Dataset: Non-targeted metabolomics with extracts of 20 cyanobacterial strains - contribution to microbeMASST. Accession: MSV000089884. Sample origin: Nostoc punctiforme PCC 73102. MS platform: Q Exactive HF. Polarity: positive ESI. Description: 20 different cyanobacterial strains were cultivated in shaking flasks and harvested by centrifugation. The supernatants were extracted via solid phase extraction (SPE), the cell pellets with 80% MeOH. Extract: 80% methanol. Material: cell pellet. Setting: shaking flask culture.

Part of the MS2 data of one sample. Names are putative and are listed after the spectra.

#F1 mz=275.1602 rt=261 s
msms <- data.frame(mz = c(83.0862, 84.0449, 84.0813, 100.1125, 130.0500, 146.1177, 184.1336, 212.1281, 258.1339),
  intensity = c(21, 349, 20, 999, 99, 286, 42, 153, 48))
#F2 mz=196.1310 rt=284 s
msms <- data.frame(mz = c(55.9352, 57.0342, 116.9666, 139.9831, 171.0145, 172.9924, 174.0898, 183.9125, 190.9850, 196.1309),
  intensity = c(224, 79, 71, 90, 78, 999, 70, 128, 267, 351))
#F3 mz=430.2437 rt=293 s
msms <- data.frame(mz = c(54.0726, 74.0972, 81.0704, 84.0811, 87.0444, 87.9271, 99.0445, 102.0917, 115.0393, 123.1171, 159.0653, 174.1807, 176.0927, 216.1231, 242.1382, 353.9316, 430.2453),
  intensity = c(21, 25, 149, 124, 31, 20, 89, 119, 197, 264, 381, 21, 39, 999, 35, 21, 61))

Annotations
F1 (275.1602): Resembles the [M+H]+ spectrum of gamma-Glutamylleucine (CC(C)CC(NC(=O)CCC(N)C(=O)O)C(=O)O, m/z 261.1445); the precursor differs by +CH2. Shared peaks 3, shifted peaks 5. So [M+H]+ of C12H22N2O5. Reads as one more CH2 (methylated form or homolog).
Peaks:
- 84.0449: C4H6NO+
- 100.1125: C6H14N+
- 130.0500: C5H8NO3+
- 146.1177: C7H16NO2+
- 184.1336: C10H18NO2+
- 212.1281: C11H18NO3+
- 258.1339: C12H20NO5+
F2 (196.1310): Unknown.
F3 (430.2437): Composition C21H36NO8+; not identified further. Class: Carboxylic acids and derivatives.
Peaks:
- 81.0704: C6H9+
- 84.0811: C5H10N+
- 99.0445: C5H7O2+
- 102.0917: C5H12NO+
- 115.0393: C5H7O3+
- 123.1171: C9H15+
- 159.0653: C7H11O4+
- 216.1231: C10H18NO4+
- 430.2453: precursor
